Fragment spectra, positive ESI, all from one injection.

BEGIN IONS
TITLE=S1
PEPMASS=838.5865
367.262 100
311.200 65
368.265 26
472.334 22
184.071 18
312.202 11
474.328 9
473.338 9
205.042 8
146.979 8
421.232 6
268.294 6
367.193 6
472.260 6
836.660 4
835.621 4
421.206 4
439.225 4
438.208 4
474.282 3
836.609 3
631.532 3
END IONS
No confident match or formula. Retention 11.3 min.

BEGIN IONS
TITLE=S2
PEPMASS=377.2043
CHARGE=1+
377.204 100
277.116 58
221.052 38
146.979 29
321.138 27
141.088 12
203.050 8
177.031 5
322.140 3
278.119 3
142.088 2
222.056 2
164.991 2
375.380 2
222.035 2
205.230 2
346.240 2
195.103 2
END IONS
Likely formula C16H35O6P ([M+Na]+, ion C16H35NaO6P+). Retention 11.4 min.
Peak assignments: 141.088: C6H14NaO2+; 221.052: C6H15NaO5P+ (loss of C10H20O); 277.116: C10H23NaO5P+ (loss of C6H12O); 377.204: C16H35NaO6P+ precursor
Structure candidates for C16H35O6P [M+Na]+, most likely first: CCCCOCCOP(=O)(OCCCC)OCCOCCCC (in silico) (0.22); not listed (0.78)

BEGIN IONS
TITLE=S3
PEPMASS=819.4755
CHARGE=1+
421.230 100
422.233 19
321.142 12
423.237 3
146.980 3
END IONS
Ion formula C36H78NaO14P2+; adduct and structure open. Retention 11.5 min.

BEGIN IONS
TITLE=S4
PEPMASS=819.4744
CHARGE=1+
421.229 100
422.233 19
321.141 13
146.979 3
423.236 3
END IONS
Ion formula C36H78NaO14P2+; adduct and structure open. Class: Organic phosphoric acids and derivatives. Retention 11.6 min.
Peak assignments: 321.141: C12H27NaO6P+; 421.229: C18H39NaO7P+

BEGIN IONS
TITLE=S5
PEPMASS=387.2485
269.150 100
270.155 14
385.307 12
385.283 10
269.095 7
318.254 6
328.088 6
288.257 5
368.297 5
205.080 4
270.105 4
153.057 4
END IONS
Unknown. Retention 11.9 min.

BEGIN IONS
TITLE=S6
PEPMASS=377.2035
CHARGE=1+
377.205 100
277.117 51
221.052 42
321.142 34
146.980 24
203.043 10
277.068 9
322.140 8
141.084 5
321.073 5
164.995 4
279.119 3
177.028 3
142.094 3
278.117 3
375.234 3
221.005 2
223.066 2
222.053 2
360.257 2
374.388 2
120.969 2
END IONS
Likely formula C16H35O6P ([M+Na]+, ion C16H35NaO6P+). Retention 11.9 min.
Peak assignments: 146.980: C2H5NaO4P+; 177.028: C4H11NaO4P+; 203.043: C6H13NaO4P+ (loss of C10H22O2); 221.052: C6H15NaO5P+ (loss of C10H20O); 277.117: C10H23NaO5P+ (loss of C6H12O); 321.142: C12H27NaO6P+ (loss of C4H8); 377.205: C16H35NaO6P+ precursor
Structure candidates for C16H35O6P [M+Na]+, most likely first: CCCCOCCOP(=O)(OCCCC)OCCOCCCC (in silico) (0.22); not listed (0.78)

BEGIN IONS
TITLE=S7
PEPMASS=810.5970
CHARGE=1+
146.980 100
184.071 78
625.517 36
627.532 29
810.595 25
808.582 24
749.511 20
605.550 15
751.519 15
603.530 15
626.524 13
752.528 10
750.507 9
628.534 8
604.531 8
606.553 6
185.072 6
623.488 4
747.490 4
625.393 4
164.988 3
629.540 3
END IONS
Ion formula C44H86NNaO8P+; adduct and structure open. Retention 11.9 min.
Peak assignments: 146.980: C2H5NaO4P+; 605.550: C42H71NO+•; 625.517: C41H69O4+ (loss of C3H17NNaO4P); 627.532: C41H71O4+ (loss of C3H15NNaO4P); 751.519: C41H77NaO8P+ (loss of C3H9N); 810.595: C44H86NNaO8P+ precursor

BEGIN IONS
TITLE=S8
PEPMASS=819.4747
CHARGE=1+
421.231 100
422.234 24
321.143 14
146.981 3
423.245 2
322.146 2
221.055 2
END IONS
Ion formula C36H78NaO14P2+; adduct and structure open. Class: Organic phosphoric acids and derivatives. Retention 12.6 min.

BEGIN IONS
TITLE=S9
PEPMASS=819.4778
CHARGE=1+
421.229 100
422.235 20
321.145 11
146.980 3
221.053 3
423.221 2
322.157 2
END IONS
Ion formula C36H78NaO14P2+; adduct and structure open. Retention 12.6 min.
Peak assignments: 421.229: C18H39NaO7P+
Structure candidates for C18H39O7P [2M+Na]+, most likely first: Tri(butoxyethyl)phosphate, CCCCOCCOP(=O)(OCCOCCCC)OCCOCCCC (0.30); not listed (0.70)

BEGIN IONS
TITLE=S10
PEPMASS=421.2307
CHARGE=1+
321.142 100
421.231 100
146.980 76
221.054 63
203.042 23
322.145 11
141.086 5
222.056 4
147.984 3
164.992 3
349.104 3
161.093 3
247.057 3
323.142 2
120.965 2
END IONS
Likely formula C18H39O7P ([M+Na]+, ion C18H39NaO7P+). Class: Organic phosphoric acids and derivatives. Retention 12.7 min.
Peak assignments: 203.042: C6H13NaO4P+; 221.054: C6H15NaO5P+; 321.142: C12H27NaO6P+ (loss of C6H12O); 421.231: C18H39NaO7P+ precursor
Structure candidates for C18H39O7P [M+Na]+, most likely first: Tri(butoxyethyl)phosphate, CCCCOCCOP(=O)(OCCOCCCC)OCCOCCCC (0.17); not listed (0.83)

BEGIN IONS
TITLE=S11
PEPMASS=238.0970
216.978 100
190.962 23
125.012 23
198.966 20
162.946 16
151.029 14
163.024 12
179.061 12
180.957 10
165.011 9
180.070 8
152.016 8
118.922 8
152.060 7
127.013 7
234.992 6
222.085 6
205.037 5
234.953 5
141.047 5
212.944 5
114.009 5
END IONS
No confident match or formula. Retention 12.8 min.

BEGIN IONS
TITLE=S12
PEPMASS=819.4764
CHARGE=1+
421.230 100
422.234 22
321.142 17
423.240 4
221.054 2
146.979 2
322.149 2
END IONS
Ion formula C36H78NaO14P2+; adduct and structure open. Retention 13.1 min.
Peak assignments: 321.142: C12H27NaO6P+

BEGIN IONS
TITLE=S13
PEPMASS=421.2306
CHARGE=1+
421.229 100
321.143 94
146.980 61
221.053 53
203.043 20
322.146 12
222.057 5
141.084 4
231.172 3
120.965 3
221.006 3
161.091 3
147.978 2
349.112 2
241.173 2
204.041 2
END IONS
Ion formula C18H39NaO7P+; adduct and structure open. Retention 13.2 min.
Peak assignments: 146.980: C2H5NaO4P+; 203.043: C6H13NaO4P+; 221.053: C6H15NaO5P+; 321.143: C12H27NaO6P+ (loss of C6H12O); 421.229: C18H39NaO7P+ precursor

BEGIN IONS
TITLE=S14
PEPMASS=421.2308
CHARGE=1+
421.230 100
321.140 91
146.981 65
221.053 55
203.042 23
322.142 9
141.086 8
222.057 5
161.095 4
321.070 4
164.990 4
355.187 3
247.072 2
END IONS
Ion formula C18H39NaO7P+; adduct and structure open. Retention 13.2 min.
Peak assignments: 146.981: C2H5NaO4P+; 161.095: C11H13O+; 203.042: C6H13NaO4P+; 221.053: C6H15NaO5P+; 321.140: C12H27NaO6P+ (loss of C6H12O); 421.230: C18H39NaO7P+ precursor

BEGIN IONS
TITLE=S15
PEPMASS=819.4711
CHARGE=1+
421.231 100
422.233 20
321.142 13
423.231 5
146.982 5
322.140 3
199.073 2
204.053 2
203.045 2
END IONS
Ion formula C36H78NaO14P2+; adduct and structure open. Retention 13.6 min.
Peak assignments: 321.142: C12H27NaO6P+

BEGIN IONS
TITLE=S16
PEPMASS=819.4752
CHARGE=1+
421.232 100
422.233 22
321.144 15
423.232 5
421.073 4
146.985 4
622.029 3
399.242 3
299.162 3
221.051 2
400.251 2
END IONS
Ion formula C36H78NaO14P2+; adduct and structure open. Retention 13.6 min.

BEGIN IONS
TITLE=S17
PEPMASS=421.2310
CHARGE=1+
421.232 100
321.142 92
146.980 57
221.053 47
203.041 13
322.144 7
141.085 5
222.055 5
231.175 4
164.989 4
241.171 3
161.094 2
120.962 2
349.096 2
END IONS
Putatively Tri(butoxyethyl)phosphate (C18H39O7P, [M+Na]+): CCCCOCCOP(=O)(OCCOCCCC)OCCOCCCC. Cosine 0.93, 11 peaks. May be an in-source fragment of S16. Retention 13.7 min.
Peak assignments: 221.053: C6H15NaO5P+; 321.142: C12H27NaO6P+ (loss of C6H12O); 421.232: C18H39NaO7P+ precursor

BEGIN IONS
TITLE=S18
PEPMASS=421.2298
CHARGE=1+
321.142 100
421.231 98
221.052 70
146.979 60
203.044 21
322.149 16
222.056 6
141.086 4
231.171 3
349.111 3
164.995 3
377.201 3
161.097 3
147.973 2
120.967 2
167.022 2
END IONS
Ion formula C18H39NaO7P+; adduct and structure open. Retention 13.7 min.
Peak assignments: 203.044: C6H13NaO4P+; 221.052: C6H15NaO5P+; 321.142: C12H27NaO6P+ (loss of C6H12O); 421.231: C18H39NaO7P+ precursor

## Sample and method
Source given for the study: animalia
Acquired on: maXis
Preparation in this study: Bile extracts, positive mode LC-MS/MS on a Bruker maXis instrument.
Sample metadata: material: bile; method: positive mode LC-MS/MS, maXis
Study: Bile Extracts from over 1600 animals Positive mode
Keywords: Bile Acids, Animals, Bile Salts
Repository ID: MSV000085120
